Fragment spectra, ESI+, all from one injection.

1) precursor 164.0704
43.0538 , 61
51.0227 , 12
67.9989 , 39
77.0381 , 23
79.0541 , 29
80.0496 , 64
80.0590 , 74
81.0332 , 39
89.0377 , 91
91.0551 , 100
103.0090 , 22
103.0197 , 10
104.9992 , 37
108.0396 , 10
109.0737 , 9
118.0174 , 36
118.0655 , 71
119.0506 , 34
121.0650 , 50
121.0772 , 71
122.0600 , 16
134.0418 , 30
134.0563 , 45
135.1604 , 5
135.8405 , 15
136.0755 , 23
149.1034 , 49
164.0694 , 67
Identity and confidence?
Ion formula C9H10NO2+; adduct and structure open. Estimated probability 0.92.
Fragment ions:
- 43.0538 C3H7+ loss of C6H3NO2
- 51.0227 C4H3+ loss of C5H7NO2
- 77.0381 C6H5+ loss of C3H5NO2
- 79.0541 C6H7+ loss of C3H3NO2
- 80.0496 C5H6N+ loss of C4H4O2
- 81.0332 C5H5O+ loss of C4H5NO
- 89.0377 C7H5+ loss of C2H5NO2
- 91.0551 C7H7+ loss of C2H3NO2
- 118.0655 C8H8N+ loss of CH2O2
- 121.0650 C8H9O+ loss of HNCO
- 122.0600 C7H8NO+ loss of C2H2O
- 136.0755 C8H10NO+ loss of CO
- 164.0694 C9H10NO2+ (precursor)

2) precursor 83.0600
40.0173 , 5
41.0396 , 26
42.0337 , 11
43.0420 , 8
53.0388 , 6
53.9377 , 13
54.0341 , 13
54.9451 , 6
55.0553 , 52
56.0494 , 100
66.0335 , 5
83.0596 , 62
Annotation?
Likely formula C4H6N2 ([M+H]+, ion C4H7N2+). Estimated probability 0.97.
Fragment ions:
- 40.0173 C2H2N+ loss of C2H5N
- 41.0396 C3H5+ loss of CH2N2
- 42.0337 C2H4N+ loss of C2H3N
- 54.0341 C3H4N+ loss of CH3N
- 56.0494 C3H6N+ loss of HCN
- 66.0335 C4H4N+ loss of NH3
- 83.0596 C4H7N2+ (precursor)

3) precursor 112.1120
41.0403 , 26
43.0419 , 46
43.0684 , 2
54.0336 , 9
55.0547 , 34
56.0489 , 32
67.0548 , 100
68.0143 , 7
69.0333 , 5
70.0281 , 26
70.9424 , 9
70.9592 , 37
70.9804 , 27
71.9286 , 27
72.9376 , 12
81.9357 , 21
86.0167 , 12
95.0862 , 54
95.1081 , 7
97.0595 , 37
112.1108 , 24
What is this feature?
Ion formula C7H14N+; adduct and structure open. Estimated probability 0.98.
Fragment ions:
- 54.0336 C3H4N+ loss of C4H10
- 55.0547 C4H7+ loss of C3H7N
- 56.0489 C3H6N+ loss of C4H8
- 67.0548 C5H7+ loss of C2H7N
- 95.0862 C7H11+ loss of NH3
- 112.1108 C7H14N+ (precursor)

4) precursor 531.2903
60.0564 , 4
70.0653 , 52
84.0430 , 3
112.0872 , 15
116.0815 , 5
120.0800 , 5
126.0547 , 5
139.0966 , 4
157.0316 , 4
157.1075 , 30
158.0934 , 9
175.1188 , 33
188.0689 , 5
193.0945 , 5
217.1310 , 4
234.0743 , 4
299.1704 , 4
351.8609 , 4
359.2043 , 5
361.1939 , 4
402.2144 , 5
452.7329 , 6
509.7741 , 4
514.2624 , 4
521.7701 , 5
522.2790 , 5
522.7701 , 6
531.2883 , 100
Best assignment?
Formula C21H38N8O8 ([M+H]+), rings plus double bonds: 7. No structure assigned.
Fragment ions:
- 70.0653 C4H8N+
- 112.0872 C5H10N3+
- 116.0815 C4H10N3O+
- 120.0800 C8H10N+
- 126.0547 C6H8NO2+
- 139.0966 C6H11N4+
- 157.1075 C6H13N4O+
- 175.1188 C6H15N4O2+
- 514.2624 C21H36N7O8+ loss of NH3
- 531.2883 C21H39N8O8+ (precursor)

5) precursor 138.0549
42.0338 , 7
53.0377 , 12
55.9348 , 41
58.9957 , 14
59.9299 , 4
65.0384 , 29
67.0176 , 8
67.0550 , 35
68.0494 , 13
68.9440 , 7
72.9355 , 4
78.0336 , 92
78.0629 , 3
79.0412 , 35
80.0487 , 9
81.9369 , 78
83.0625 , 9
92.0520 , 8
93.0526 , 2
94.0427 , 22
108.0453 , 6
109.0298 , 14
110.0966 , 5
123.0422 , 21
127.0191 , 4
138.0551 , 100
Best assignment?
Ion formula C7H8NO2+; adduct and structure open. Class: Pyridines and derivatives. Estimated probability 1.00.
Fragment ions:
- 42.0338 C2H4N+ loss of C5H4O2
- 53.0377 C4H5+ loss of C3H3NO2
- 65.0384 C5H5+ loss of C2H3NO2
- 67.0176 C4H3O+ loss of C3H5NO
- 67.0550 C5H7+ loss of C2HNO2
- 68.0494 C4H6N+ loss of C3H2O2
- 78.0336 C5H4N+ loss of C2H4O2
- 79.0412 C5H5N+•
- 80.0487 C5H6N+ loss of C2H2O2
- 108.0453 C6H6NO+ loss of CH2O
- 138.0551 C7H8NO2+ (precursor)

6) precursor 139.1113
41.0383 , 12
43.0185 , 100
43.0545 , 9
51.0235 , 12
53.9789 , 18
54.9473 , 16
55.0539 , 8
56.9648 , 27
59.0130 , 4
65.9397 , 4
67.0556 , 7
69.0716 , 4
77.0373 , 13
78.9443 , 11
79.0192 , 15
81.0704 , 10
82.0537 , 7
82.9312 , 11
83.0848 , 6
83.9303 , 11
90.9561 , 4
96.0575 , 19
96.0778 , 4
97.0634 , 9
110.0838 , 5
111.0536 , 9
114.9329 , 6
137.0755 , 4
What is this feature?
Ion formula C9H15O+; adduct and structure open. Estimated probability 0.94.
Chance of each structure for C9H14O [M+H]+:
- CC(C)C1C=CC(=O)CC1 (13%)
- 4-(propan-2-yl)cyclohex-3-en-1-one, CC(C)C1=CCC(=O)CC1 (3%)
- not listed (84%)
Fragment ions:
- 41.0383 C3H5+ loss of C6H10O
- 43.0185 C2H3O+ loss of C7H12
- 43.0545 C3H7+ loss of C6H8O
- 51.0235 C4H3+ loss of C5H12O
- 55.0539 C4H7+ loss of C5H8O
- 77.0373 C6H5+ loss of C3H10O
- 81.0704 C6H9+ loss of C3H6O
- 83.0848 C6H11+ loss of C3H4O

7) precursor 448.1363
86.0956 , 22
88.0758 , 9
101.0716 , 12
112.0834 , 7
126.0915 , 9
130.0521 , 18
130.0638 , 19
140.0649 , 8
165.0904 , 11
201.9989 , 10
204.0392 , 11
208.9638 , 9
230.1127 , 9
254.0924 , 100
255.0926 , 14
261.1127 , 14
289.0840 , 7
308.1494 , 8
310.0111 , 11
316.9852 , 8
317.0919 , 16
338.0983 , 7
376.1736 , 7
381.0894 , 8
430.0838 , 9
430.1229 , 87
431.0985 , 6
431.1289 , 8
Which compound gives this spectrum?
The ion is best explained as C19H17F3N7O3+.
Fragment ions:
- 86.0956 C5H12N+
- 88.0758 C4H10NO+
- 101.0716 C4H9N2O+
- 126.0915 C7H12NO+
- 130.0638 C9H8N+
- 204.0392 C9H6N3O3+
- 430.1229 C19H15F3N7O2+ loss of H2O

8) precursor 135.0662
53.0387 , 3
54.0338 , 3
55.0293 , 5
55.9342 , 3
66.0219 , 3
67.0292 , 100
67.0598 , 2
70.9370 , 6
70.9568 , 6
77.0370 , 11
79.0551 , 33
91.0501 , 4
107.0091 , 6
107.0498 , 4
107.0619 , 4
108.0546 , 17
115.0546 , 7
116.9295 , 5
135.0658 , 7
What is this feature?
Likely formula C6H6N4 ([M+H]+, ion C6H7N4+). Estimated probability 0.91.
Chance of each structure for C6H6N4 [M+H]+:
- 6-Methylpurine, Cc1ncnc2nc[nH]c12 (30%)
- 4-amino-2-methylpyrimidine-5-carbonitrile, Cc1ncc(C#N)c(N)n1 (7%)
- not listed (63%)
Fragment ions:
- 55.0293 C2H3N2+ loss of C4H4N2
- 67.0292 C3H3N2+ loss of C3H4N2
- 108.0546 C5H6N3+ loss of HCN
- 135.0658 C6H7N4+ (precursor)

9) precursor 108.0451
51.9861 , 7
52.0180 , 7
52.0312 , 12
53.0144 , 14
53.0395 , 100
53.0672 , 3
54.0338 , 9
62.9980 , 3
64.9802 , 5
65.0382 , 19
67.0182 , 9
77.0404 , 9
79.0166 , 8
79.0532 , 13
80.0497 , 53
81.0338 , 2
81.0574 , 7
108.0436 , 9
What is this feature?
Ion formula C6H6NO+; adduct and structure open. Estimated probability 1.00.
Fragment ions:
- 52.0180 C3H2N+ loss of C3H4O
- 53.0395 C4H5+ loss of C2HNO
- 54.0338 C3H4N+ loss of C3H2O
- 65.0382 C5H5+ loss of HNCO
- 67.0182 C4H3O+ loss of C2H3N
- 79.0166 C5H3O+ loss of CH3N
- 80.0497 C5H6N+ loss of CO
- 108.0436 C6H6NO+ (precursor)

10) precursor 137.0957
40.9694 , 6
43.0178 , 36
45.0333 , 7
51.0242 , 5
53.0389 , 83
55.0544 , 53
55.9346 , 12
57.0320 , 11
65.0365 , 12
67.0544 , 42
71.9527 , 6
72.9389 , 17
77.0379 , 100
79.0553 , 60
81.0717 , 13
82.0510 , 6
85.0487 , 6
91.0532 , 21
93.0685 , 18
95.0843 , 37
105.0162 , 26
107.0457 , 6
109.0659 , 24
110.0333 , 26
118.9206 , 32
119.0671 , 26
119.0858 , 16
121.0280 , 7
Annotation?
Ion formula C9H13O+; adduct and structure open. Estimated probability 0.99.
Fragment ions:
- 43.0178 C2H3O+ loss of C7H10
- 45.0333 C2H5O+ loss of C7H8
- 53.0389 C4H5+ loss of C5H8O
- 55.0544 C4H7+ loss of C5H6O
- 67.0544 C5H7+ loss of C4H6O
- 77.0379 C6H5+ loss of C3H8O
- 79.0553 C6H7+ loss of C3H6O
- 91.0532 C7H7+ loss of C2H6O
- 95.0843 C7H11+ loss of C2H2O
- 109.0659 C7H9O+ loss of C2H4
- 119.0858 C9H11+ loss of H2O

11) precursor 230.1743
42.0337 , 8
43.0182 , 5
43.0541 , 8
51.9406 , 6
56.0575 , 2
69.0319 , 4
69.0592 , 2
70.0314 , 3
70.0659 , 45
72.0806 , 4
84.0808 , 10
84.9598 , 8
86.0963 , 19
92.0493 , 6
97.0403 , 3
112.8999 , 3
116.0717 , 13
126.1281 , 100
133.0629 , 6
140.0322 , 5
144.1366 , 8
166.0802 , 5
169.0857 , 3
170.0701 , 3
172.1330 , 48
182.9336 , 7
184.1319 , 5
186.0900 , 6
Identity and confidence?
Likely formula C12H23NO3 ([M+H]+, ion C12H24NO3+). Estimated probability 0.92.
Fragment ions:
- 42.0337 C2H4N+ loss of C10H20O3
- 43.0182 C2H3O+ loss of C10H21NO2
- 43.0541 C3H7+ loss of C9H17NO3
- 70.0659 C4H8N+ loss of C8H16O3
- 72.0806 C4H10N+ loss of C8H14O3
- 84.0808 C5H10N+ loss of C7H14O3
- 86.0963 C5H12N+ loss of C7H12O3
- 92.0493 C6H6N+ loss of C6H18O3
- 126.1281 C8H16N+ loss of C4H8O3
- 172.1330 C9H18NO2+ loss of C3H6O
- 184.1319 C10H18NO2+ loss of C2H6O

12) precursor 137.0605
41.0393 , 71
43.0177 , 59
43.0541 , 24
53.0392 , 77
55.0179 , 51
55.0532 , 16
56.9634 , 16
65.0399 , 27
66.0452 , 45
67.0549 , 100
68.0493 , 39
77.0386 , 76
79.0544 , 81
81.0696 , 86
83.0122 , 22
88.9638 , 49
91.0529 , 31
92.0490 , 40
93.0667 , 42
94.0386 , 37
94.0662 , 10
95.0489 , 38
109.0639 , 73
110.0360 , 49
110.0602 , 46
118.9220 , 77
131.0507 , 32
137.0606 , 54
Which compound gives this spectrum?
Ion formula C8H9O2+; adduct and structure open. Estimated probability 0.98.
Chance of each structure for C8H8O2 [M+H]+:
- 3-(5-Methyl-2-furyl)prop-2-enal, Cc1ccc(C=CC=O)o1 (23%)
- alpha-Methyl-2-furanacrolein, CC(C=O)=Cc1ccco1 (20%)
- not listed (57%)
Fragment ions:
- 41.0393 C3H5+ loss of C5H4O2
- 43.0177 C2H3O+ loss of C6H6O
- 53.0392 C4H5+ loss of C4H4O2
- 55.0179 C3H3O+ loss of C5H6O
- 55.0532 C4H7+ loss of C4H2O2
- 67.0549 C5H7+ loss of C3H2O2
- 77.0386 C6H5+ loss of C2H4O2
- 79.0544 C6H7+ loss of C2H2O2
- 81.0696 C6H9+ loss of C2O2
- 83.0122 C4H3O2+ loss of C4H6
- 91.0529 C7H7+ loss of CH2O2
- 95.0489 C6H7O+ loss of C2H2O
- 109.0639 C7H9O+ loss of CO
- 110.0360 C6H6O2+•
- 137.0606 C8H9O2+ (precursor)

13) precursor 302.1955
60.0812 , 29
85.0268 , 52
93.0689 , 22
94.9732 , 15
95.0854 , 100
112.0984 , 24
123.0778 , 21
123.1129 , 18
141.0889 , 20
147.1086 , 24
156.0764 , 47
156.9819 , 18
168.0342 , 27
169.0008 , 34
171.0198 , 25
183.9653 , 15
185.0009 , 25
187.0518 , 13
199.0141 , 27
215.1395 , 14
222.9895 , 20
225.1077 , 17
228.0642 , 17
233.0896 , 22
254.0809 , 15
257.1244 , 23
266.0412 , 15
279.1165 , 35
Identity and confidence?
acylcarnitine; CAR 8:1;O; C15H27NO5; [M+H]+. Only the carbons, unsaturation and extra oxygens of the chain are known.
Fragment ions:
- 60.0812 C3H10N+
- 93.0689 C7H9+
- 95.0854 C7H11+

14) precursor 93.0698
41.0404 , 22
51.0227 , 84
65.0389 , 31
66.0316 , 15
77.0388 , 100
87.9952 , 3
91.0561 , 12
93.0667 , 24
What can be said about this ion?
Ion formula C7H9+; adduct and structure open. Estimated probability 1.00.
Fragment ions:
- 51.0227 C4H3+ loss of C3H6
- 65.0389 C5H5+ loss of C2H4
- 77.0388 C6H5+ loss of CH4

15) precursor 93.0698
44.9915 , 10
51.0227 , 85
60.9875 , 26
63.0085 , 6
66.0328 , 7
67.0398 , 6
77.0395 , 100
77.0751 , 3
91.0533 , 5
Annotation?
Ion formula C7H9+; adduct and structure open. Estimated probability 1.00.
Fragment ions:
- 51.0227 C4H3+ loss of C3H6
- 77.0395 C6H5+ loss of CH4

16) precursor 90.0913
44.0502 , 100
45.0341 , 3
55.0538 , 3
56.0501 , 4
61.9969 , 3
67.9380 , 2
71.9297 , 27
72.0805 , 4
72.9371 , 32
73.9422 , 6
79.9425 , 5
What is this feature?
Likely formula C4H11NO ([M+H]+, ion C4H12NO+). Estimated probability 0.95.
Chance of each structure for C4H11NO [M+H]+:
- 2-(ethylamino)ethanol, CCNCCO (34%)
- Dimethylethanolamine, CN(C)CCO (19%)
- not listed (47%)
Fragment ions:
- 44.0502 C2H6N+ loss of C2H6O
- 72.0805 C4H10N+ loss of H2O

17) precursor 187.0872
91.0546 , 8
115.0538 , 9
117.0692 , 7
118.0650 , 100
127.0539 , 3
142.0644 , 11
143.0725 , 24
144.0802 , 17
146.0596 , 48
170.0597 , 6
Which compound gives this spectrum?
Ion formula C11H11N2O+; adduct and structure open. Estimated probability 0.96.
Fragment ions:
- 91.0546 C7H7+ loss of C4H4N2O
- 115.0538 C9H7+ loss of C2H4N2O
- 117.0692 C9H9+ loss of C2H2N2O
- 118.0650 C8H8N+ loss of C3H3NO
- 142.0644 C10H8N+ loss of CH3NO
- 143.0725 C10H9N+•
- 144.0802 C10H10N+ loss of HNCO
- 146.0596 C9H8NO+ loss of C2H3N
- 170.0597 C11H8NO+ loss of NH3

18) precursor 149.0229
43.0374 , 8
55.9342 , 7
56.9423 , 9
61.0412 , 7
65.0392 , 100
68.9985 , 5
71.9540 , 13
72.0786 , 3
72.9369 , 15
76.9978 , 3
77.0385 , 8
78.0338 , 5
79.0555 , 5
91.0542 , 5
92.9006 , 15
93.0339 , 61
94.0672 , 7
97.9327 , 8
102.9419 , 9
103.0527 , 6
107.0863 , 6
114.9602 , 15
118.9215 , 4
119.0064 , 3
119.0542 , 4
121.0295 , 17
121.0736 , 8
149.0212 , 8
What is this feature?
Ion formula C8H5O3+; adduct and structure open. Estimated probability 1.00.
Fragment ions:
- 65.0392 C5H5+ loss of C3O3
- 77.0385 C6H5+ loss of C2O3
- 93.0339 C6H5O+ loss of C2O2

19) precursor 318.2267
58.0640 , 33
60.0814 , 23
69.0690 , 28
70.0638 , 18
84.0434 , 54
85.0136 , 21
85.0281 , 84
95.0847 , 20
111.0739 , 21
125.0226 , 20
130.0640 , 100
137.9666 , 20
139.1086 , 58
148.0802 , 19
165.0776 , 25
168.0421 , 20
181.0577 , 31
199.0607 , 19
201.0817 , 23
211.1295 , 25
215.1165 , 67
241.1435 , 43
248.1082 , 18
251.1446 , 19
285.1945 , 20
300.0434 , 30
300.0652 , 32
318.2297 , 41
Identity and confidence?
acylcarnitine; CAR 9:0;O; C16H31NO5; [M+H]+. Only the carbons, unsaturation and extra oxygens of the chain are known.
Fragment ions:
- 58.0640 C3H8N+
- 60.0814 C3H10N+
- 69.0690 C5H9+
- 70.0638 C4H8N+
- 84.0434 C4H6NO+
- 85.0281 C4H5O2+
- 95.0847 C7H11+
- 125.0226 C6H5O3+ loss of C10H27NO2
- 130.0640 C9H8N+ loss of C7H24O5
- 165.0776 C9H11NO2+•
- 241.1435 C13H21O4+ loss of C3H11NO
- 318.2297 C16H32NO5+ (precursor)

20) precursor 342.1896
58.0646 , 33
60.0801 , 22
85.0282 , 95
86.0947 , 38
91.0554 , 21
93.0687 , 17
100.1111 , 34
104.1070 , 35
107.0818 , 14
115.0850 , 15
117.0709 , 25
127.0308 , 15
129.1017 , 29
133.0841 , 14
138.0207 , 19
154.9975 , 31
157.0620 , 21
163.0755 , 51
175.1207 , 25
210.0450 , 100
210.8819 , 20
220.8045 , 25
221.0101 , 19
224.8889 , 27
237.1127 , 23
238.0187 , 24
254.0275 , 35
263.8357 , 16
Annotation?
Level 3: CAR 10:3;O2 | C17H27NO6 | [M+H]+. The places of the oxygens and of any double bond are not determined.
Fragment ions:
- 58.0646 C3H8N+
- 60.0801 C3H10N+
- 85.0282 C4H5O2+
- 93.0687 C7H9+
- 100.1111 C6H14N+
- 104.1070 C5H14NO+
- 117.0709 C9H9+
- 163.0755 C10H11O2+ loss of C7H17NO4
- 237.1127 C13H17O4+ loss of C4H11NO2

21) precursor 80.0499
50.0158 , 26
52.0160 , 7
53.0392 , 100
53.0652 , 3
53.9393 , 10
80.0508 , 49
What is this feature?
Ion formula C5H6N+; adduct and structure open. Estimated probability 1.00.
Fragment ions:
- 50.0158 C4H2+•
- 53.0392 C4H5+ loss of HCN

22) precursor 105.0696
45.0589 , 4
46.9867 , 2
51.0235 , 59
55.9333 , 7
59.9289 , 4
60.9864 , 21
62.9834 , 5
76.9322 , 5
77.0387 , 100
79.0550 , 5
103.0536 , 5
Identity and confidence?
Ion formula C8H9+; adduct and structure open. Estimated probability 1.00.
Fragment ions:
- 51.0235 C4H3+ loss of C4H6
- 77.0387 C6H5+ loss of C2H4
- 79.0550 C6H7+ loss of C2H2

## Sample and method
Organism or sample type: Homo sapiens
Acquired on: 6545 Q-TOF LC/MS
Project: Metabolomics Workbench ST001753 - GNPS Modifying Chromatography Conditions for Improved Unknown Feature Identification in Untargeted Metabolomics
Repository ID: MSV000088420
